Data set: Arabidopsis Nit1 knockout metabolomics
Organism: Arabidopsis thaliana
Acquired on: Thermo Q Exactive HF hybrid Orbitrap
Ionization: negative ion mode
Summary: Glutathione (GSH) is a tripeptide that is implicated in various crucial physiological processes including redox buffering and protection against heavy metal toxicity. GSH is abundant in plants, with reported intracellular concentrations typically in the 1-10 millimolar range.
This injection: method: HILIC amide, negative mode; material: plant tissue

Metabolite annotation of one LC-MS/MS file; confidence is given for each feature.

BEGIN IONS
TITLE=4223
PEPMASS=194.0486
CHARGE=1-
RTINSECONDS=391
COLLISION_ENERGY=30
194.0487 999 precursor
79.9561 72
106.9797 13 C2H3O3S- (C4H9NO lost)
END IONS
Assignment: [M-H]- of C6H13NO4S: MES, O=S(=O)(O)CCN1CCOCC1.
Candidates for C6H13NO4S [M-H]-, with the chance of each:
  MES, O=S(=O)(O)CCN1CCOCC1 91%
  other 9%

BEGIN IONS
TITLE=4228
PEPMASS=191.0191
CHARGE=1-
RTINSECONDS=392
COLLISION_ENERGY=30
112.9869 999 C4HO4- (C2H6O3 lost)
111.0076 460 C5H3O3- (CH4O4 lost)
129.0182 443 C5H5O4- (CH2O3 lost)
71.0126 430 C3H3O2-
99.0077 397 C4H3O3- (C2H4O4 lost)
57.0333 307 C3H5O-
85.0284 282 C4H5O2-
87.0075 242 C3H3O3-
102.9476 227
59.0125 220 C2H3O2-
END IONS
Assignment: Ion formula C6H7O7-; adduct and structure open.

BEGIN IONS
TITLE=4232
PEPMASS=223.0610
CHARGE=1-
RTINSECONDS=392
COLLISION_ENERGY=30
164.0470 999
149.0235 752 C8H5O3- (C3H6O2 lost)
208.0373 454
223.0607 424 precursor
135.0441 203 C8H7O2- (C3H4O3 lost)
193.0137 108 C9H5O5- (C2H6 lost)
179.0705 96 C10H11O3- (CO2 lost)
147.0442 90
152.0104 48
END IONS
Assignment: Putatively Sinapic acid (C11H12O5, [M-H]-): COc1cc(C=CC(=O)O)cc(OC)c1O

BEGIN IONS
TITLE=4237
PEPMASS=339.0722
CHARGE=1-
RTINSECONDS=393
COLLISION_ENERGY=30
223.0609 999 C11H11O5-
164.0471 336
71.0126 162 C3H3O2-
133.0132 154 C4H5O5-
115.0025 109 C4H3O4-
149.0234 85 C8H5O3-
179.1071 70
179.0705 45 C10H11O3-
END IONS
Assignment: [M-H]-, C15H16O9, c1c(C=CC(=O)OC(CC(=O)O)C(=O)O)cc(OC)c(O)c1OC, Sinapoyl malate [level 2]

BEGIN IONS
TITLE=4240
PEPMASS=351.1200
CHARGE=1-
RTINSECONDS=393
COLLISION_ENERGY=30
145.0609 999 C5H9N2O3-
205.0503 922 C11H9O4-
127.0502 610 C5H7N2O2-
179.0707 552 C10H11O3-
128.0343 448 C5H6NO3-
351.1205 330 precursor
164.0471 298
171.0406 175 C6H7N2O4-
190.0264 166
292.1071 77
END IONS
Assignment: Ion formula C16H19N2O7-; adduct and structure open. Class: Carboxylic acids and derivatives.

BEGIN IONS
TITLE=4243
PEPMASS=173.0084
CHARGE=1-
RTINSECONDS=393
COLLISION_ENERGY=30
112.9869 999 C4HO4- (C2H4O2 lost)
71.0126 587 C3H3O2-
142.9977 520 C5H3O5- (CH2O lost)
99.0076 239 C4H3O3- (C2H2O3 lost)
83.0126 114 C4H3O2- (C2H2O4 lost)
111.0076 97 C5H3O3- (CH2O3 lost)
59.0126 97 C2H3O2- acetate or sugar cross-ring ion
124.9868 66
115.0023 54 C4H3O4- (C2H2O2 lost)
173.0078 51 precursor
END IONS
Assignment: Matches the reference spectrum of Dehydroascorbic acid. Formula C6H6O6, ion [M-H]-, structure O=C1OC(C(O)CO)C(=O)C1=O.

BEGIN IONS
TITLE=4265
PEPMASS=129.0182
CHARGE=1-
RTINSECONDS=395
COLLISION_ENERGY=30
67.0177 999 C4H3O- (CH2O3 lost)
57.0332 514 C3H5O- (C2O3 lost)
85.0284 69 C4H5O2- (CO2 lost)
55.0177 67 C3H3O- (C2H2O3 lost)
96.9594 51
129.0187 49 precursor
END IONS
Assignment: Ion formula C5H5O4-; adduct and structure open.

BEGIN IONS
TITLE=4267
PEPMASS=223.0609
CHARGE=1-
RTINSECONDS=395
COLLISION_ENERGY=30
164.0471 999
149.0235 768 C8H5O3- (C3H6O2 lost)
223.0609 525 precursor
208.0374 503
193.0137 117 C9H5O5- (C2H6 lost)
179.0707 109 C10H11O3- (CO2 lost)
147.0443 88 C9H7O2- (C2H4O3 lost)
135.0442 67 C8H7O2- (C3H4O3 lost)
152.0106 57
163.0392 41 C9H7O3- coumarate
END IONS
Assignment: Level 2: Sinapic acid | C11H12O5 | [M-H]- | COc1cc(C=CC(=O)O)cc(OC)c1O May be an in-source fragment of 4237.

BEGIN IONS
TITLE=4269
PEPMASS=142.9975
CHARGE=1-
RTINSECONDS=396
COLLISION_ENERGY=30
142.9976 999 precursor
124.9870 300
71.0126 289 C3H3O2- (C2O3 lost)
112.9869 171 C4HO4- (CH2O lost)
53.0020 101 C3HO- (C2H2O4 lost)
140.9820 73
96.9917 67 C4HO3- (CH2O2 lost)
87.0074 35 C3H3O3- (C2O2 lost)
59.0126 27 C2H3O2- (C3O3 lost)
80.9969 19 C4HO2- (CH2O3 lost)
END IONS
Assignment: Ion formula C5H3O5-; adduct and structure open.

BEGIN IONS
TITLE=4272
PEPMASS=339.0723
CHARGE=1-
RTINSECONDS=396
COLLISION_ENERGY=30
223.0609 999 C11H11O5-
164.0471 511
71.0125 254 C3H3O2-
179.1070 241
149.0234 160 C8H5O3-
115.0025 143 C4H3O4-
133.0132 125 C4H5O5-
208.0372 75
179.0706 64 C10H11O3-
135.1168 53
END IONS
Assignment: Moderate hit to Sinapoyl malate, COc1cc(C=CC(=O)OC(CC(=O)O)C(=O)O)cc(OC)c1O; C15H16O9 as [M-H]-. The formula is firmer than the structure. Belongs to Phenylpropanoids and polyketides > Cinnamic acids and derivatives.

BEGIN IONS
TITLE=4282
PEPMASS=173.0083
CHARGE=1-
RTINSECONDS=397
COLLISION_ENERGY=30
112.9869 999 C4HO4- (C2H4O2 lost)
142.9976 640 C5H3O5- (CH2O lost)
71.0125 534 C3H3O2-
99.0076 226 C4H3O3- (C2H2O3 lost)
154.9465 111
83.0126 104 C4H3O2- (C2H2O4 lost)
59.0125 85 C2H3O2- acetate or sugar cross-ring ion
111.0076 79 C5H3O3- (CH2O3 lost)
124.9867 64
73.0282 51 C3H5O2- (C3O4 lost)
END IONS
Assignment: Putatively Dehydroascorbic acid (C6H6O6, [M-H]-): O=C1OC(C(O)CO)C(=O)C1=O

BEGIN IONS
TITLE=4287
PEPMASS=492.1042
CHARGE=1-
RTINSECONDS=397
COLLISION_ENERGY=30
96.9589 999 HO4S-
492.1044 595 precursor
95.9510 485
428.1054 282
74.9897 205 C2H3OS-
234.0807 149
79.9561 122
477.0780 41
END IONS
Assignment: Tentative: (Methylsulfinyl)octyl glucosinolate (C16H31NO10S3, [M-H]-), C(CCCCCS(C)=O)CCC(=NOS(=O)(=O)O)SC1OC(CO)C(O)C(O)C1O, or a close isomer. Compound class: Organic oxygen compounds > Organooxygen compounds.

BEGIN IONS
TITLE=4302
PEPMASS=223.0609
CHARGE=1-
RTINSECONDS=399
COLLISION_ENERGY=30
164.0470 999
149.0234 613 C8H5O3- (C3H6O2 lost)
223.0609 561 precursor
208.0373 509
179.0706 122 C10H11O3- (CO2 lost)
193.0137 87 C9H5O5- (C2H6 lost)
147.0442 80
152.0106 53
135.0442 44 C8H7O2- (C3H4O3 lost)
179.1071 44
END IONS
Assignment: Putatively Sinapic acid (C11H12O5, [M-H]-): COc1cc(C=CC(=O)O)cc(OC)c1O May be an in-source fragment of 4272.

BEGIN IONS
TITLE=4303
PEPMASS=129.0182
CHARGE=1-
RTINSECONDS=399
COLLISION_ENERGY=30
67.0176 999 C4H3O- (CH2O3 lost)
57.0332 719 C3H5O- (C2O3 lost)
55.0176 123 C3H3O- (C2H2O3 lost)
85.0284 53 C4H5O2- (CO2 lost)
83.0123 52 C4H3O2- (CH2O2 lost)
129.0185 51 precursor
END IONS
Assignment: Ion formula C5H5O4-; adduct and structure open.

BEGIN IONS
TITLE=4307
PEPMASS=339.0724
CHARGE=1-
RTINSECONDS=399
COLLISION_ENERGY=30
223.0609 999 C11H11O5-
179.1071 375
164.0471 350
71.0126 226 C3H3O2-
115.0026 139 C4H3O4-
133.0132 125 C4H5O5-
149.0235 104 C8H5O3-
223.0965 102
135.1169 68
179.0707 53 C10H11O3-
END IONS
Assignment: C15H16O9, [M-H]-: Sinapoyl malate or an isomer (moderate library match). O(C(=O)C=Cc1cc(OC)c(O)c(OC)c1)C(CC(=O)O)C(=O)O. Belongs to Phenylpropanoids and polyketides / Cinnamic acids and derivatives.

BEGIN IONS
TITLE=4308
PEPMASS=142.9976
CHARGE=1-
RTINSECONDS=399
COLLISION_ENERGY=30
142.9976 999 precursor
124.9868 330
71.0126 311 C3H3O2- (C2O3 lost)
112.9870 168 C4HO4- (CH2O lost)
53.0019 106 C3HO- (C2H2O4 lost)
140.9818 94
87.0075 65 C3H3O3- (C2O2 lost)
96.9919 63 C4HO3- (CH2O2 lost)
59.0125 55 C2H3O2- (C3O3 lost)
68.9968 16 C3HO2- (C2H2O3 lost)
END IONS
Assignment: Ion formula C5H3O5-; adduct and structure open.

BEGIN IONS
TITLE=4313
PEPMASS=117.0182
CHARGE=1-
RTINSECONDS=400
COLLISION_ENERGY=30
59.0125 999 C2H3O2- (C2H2O2 lost)
71.0126 210 C3H3O2- (CH2O2 lost)
END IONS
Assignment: Ion formula C4H5O4-; adduct and structure open.

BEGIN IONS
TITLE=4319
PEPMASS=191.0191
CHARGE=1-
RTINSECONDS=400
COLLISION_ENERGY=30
112.9869 999 C4HO4- (C2H6O3 lost)
72.9918 386 C2HO3-
71.0125 356 C3H3O2-
99.0076 291 C4H3O3- (C2H4O4 lost)
111.0076 256 C5H3O3- (CH4O4 lost)
129.0184 131 C5H5O4- (CH2O3 lost)
87.0075 127 C3H3O3-
57.0333 109 C3H5O-
59.0125 102 C2H3O2-
85.0282 97 C4H5O2-
END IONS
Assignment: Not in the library, but it fragments like Dehydroascorbic acid (O=C1OC(C(O)CO)C(=O)C1=O) offset by +18.0106 = +H2O. That gives C6H7O7-. Treat the relationship as a lead only.

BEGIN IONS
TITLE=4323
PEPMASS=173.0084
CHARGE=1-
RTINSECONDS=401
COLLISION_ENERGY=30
112.9869 999 C4HO4- (C2H4O2 lost)
71.0126 514 C3H3O2-
142.9977 448 C5H3O5- (CH2O lost)
99.0076 196 C4H3O3- (C2H2O3 lost)
83.0126 109 C4H3O2- (C2H2O4 lost)
59.0125 96 C2H3O2- acetate or sugar cross-ring ion
111.0077 94 C5H3O3- (CH2O3 lost)
115.0027 47 C4H3O4- (C2H2O2 lost)
73.0282 43 C3H5O2- (C3O4 lost)
124.9870 42
END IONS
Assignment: C6H6O6, seen as [M-H]-. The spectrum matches Dehydroascorbic acid, O=C1OC(C(O)CO)C(=O)C1=O (MSI level 2). Compound class: Organoheterocyclic compounds > Lactones.

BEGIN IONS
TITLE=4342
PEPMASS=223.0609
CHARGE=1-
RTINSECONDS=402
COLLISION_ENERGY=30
164.0471 999
149.0235 741 C8H5O3- (C3H6O2 lost)
208.0375 498
223.0616 497 precursor
135.0443 212 C8H7O2- (C3H4O3 lost)
179.0707 104 C10H11O3- (CO2 lost)
193.0140 96 C9H5O5- (C2H6 lost)
147.0441 91
152.0105 49
163.0399 47 C9H7O3- coumarate
END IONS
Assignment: [M-H]- of Sinapic acid (C11H12O5); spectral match. O=C(O)C=Cc1cc(OC)c(O)c(OC)c1. Class: Phenylpropanoids and polyketides > Cinnamic acids and derivatives. Co-elutes with 4307, which gives this ion as a fragment: possibly formed in the source.

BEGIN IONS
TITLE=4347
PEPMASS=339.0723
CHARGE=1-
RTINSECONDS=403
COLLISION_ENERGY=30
223.0610 999 C11H11O5-
164.0471 370
71.0126 171 C3H3O2-
149.0235 112 C8H5O3-
115.0025 97 C4H3O4-
133.0132 91 C4H5O5-
179.1072 69
179.0705 51 C10H11O3-
208.0379 49
END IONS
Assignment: Neutral formula C15H16O9 ([M-H]-); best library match Sinapoyl malate, SMILES OC(=O)C(CC(=O)O)OC(=O)C=Cc1cc(OC)c(O)c(OC)c1. Compound class: Phenylpropanoids and polyketides > Cinnamic acids and derivatives.

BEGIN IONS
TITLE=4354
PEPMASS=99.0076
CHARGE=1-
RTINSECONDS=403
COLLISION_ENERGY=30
71.0126 999 C3H3O2- (CO lost)
99.0075 204 precursor
78.9646 67
96.9752 63
END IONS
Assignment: Ion formula C4H3O3-; adduct and structure open.

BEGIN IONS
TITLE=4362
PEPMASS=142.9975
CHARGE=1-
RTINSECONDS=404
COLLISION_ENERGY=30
142.9976 999 precursor
124.9874 292
71.0126 274 C3H3O2- (C2O3 lost)
112.9871 195 C4HO4- (CH2O lost)
53.0020 86 C3HO- (C2H2O4 lost)
140.9820 67
87.0553 66
96.9921 54 C4HO3- (CH2O2 lost)
115.0506 48
68.9661 38
END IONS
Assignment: Ion formula C5H3O5-; adduct and structure open.

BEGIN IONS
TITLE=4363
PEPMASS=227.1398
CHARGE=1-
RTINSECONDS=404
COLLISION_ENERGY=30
227.1399 999 precursor
209.1291 112 C11H17N2O2- (H2O lost)
128.0342 103 C5H6NO3- (C6H13N lost)
183.1496 39 C10H19N2O- (CO2 lost)
84.0443 25 C4H6NO-
74.0233 17 C2H4NO2-
181.1331 14 C10H17N2O- (CH2O2 lost)
82.0285 6 C4H4NO-
140.1069 6 C8H14NO- (C3H5NO2 lost)
219.1507 6
END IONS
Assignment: Ion formula C11H19N2O3-; adduct and structure open. Class: Carboxylic acids and derivatives.

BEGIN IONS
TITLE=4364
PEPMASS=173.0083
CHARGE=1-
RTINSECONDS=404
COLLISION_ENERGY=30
142.9977 999 C5H3O5- (CH2O lost)
71.0126 779 C3H3O2-
112.9869 498 C4HO4- (C2H4O2 lost)
99.0077 396 C4H3O3- (C2H2O3 lost)
173.0075 220 precursor
124.9868 154
59.0125 46 C2H3O2- acetate or sugar cross-ring ion
END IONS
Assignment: Dehydroascorbic acid, C6H6O6, [M-H]-, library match (level 2). SMILES O=C1OC(C(O)CO)C(=O)C1=O

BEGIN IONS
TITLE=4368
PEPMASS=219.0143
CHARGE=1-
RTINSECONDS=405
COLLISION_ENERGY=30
99.0078 999 C4H3O3-
129.0180 889 C5H5O4- (C2H2O4 lost)
71.0126 387 C3H3O2-
111.0080 380 C5H3O3-
57.0334 233 C3H5O-
83.0126 219 C4H3O2-
73.0285 179 C3H5O2-
85.0280 150 C4H5O2-
END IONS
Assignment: Ion formula C7H7O8-; adduct and structure open.

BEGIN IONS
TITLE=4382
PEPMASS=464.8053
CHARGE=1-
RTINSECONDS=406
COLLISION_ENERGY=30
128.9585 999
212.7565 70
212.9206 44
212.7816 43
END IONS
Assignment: Not annotated.

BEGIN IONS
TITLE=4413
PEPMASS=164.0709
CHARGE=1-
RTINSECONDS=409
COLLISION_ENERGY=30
147.0442 999 C9H7O2- (NH3 lost)
164.0709 748 precursor
72.0078 265 C2H2NO2- (C7H8 lost)
END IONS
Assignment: [M-H]- of C9H11NO2: Phenylalanine, NC(Cc1ccccc1)C(=O)O. Class: Carboxylic acids and derivatives.
Candidates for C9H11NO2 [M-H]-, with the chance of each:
  Phenylalanine, NC(Cc1ccccc1)C(=O)O 97%
  other 3%

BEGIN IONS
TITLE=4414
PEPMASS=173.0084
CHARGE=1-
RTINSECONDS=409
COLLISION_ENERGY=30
142.9975 999 C5H3O5- (CH2O lost)
71.0125 704 C3H3O2-
99.0074 274 C4H3O3- (C2H2O3 lost)
112.9867 238 C4HO4- (C2H4O2 lost)
173.0087 180 precursor
86.9101 118
END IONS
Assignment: Ion formula C6H5O6-; adduct and structure open.

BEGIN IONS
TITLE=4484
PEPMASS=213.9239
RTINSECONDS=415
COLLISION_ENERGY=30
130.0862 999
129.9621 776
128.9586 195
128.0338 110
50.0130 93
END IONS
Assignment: Unassigned.

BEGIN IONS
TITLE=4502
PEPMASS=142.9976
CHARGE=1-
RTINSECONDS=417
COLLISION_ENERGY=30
142.9979 999 precursor
71.0126 359 C3H3O2- (C2O3 lost)
124.9872 253
112.9867 115 C4HO4- (CH2O lost)
53.0018 82 C3HO- (C2H2O4 lost)
END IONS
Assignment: Ion formula C5H3O5-; adduct and structure open.

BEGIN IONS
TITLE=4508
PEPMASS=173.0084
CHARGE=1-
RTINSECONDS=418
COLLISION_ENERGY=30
142.9977 999 C5H3O5- (CH2O lost)
71.0126 722 C3H3O2-
112.9868 481 C4HO4- (C2H4O2 lost)
99.0074 315 C4H3O3- (C2H2O3 lost)
173.0088 174 precursor
124.9868 90
57.0332 61 C3H5O-
55.0175 59 C3H3O-
98.1271 48
END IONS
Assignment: C6H6O6, seen as [M-H]-. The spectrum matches Dehydroascorbic acid, O=C1OC(C(O)CO)C(=O)C1=O (MSI level 2). Belongs to Organoheterocyclic compounds / Lactones.

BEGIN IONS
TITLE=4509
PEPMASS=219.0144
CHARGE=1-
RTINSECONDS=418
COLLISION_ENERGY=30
99.0075 999 C4H3O3-
217.1427 606
129.0183 582 C5H5O4- (C2H2O4 lost)
71.0125 306 C3H3O2-
156.0474 232
111.0077 210 C5H3O3-
85.0285 200 C4H5O2-
155.0405 191
73.0284 187 C3H5O2-
121.8881 169
END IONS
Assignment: Ion formula C7H7O8-; adduct and structure open.

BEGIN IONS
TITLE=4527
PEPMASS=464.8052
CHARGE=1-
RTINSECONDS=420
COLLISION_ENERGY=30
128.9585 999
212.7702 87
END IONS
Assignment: No confident match or formula.

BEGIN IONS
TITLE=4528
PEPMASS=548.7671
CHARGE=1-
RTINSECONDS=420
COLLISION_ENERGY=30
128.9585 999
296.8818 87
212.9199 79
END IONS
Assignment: No confident match or formula.

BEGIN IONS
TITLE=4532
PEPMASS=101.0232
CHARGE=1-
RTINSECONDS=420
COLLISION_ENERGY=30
73.0282 999 C3H5O2- (CO lost)
59.0124 774 C2H3O2- (C2H2O lost)
END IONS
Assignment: Ion formula C4H5O3-; adduct and structure open.

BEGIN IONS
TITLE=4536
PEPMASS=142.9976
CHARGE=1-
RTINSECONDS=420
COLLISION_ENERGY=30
142.9977 999 precursor
124.9869 375
71.0127 338 C3H3O2- (C2O3 lost)
112.9868 157 C4HO4- (CH2O lost)
53.0020 87 C3HO- (C2H2O4 lost)
140.9825 83
96.9920 53 C4HO3- (CH2O2 lost)
59.0129 28 C2H3O2- (C3O3 lost)
87.0077 25 C3H3O3- (C2O2 lost)
END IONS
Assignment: Ion formula C5H3O5-; adduct and structure open.

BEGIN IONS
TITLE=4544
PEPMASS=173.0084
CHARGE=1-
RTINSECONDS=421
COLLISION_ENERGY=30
142.9977 999 C5H3O5- (CH2O lost)
71.0126 835 C3H3O2-
112.9869 528 C4HO4- (C2H4O2 lost)
99.0076 477 C4H3O3- (C2H2O3 lost)
173.0091 192 precursor
124.9870 166
154.9458 83
83.0124 45 C4H3O2- (C2H2O4 lost)
73.0282 40 C3H5O2- (C3O4 lost)
END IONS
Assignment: Putatively Dehydroascorbic acid (C6H6O6, [M-H]-): O=C1OC(C(O)CO)C(=O)C1=O
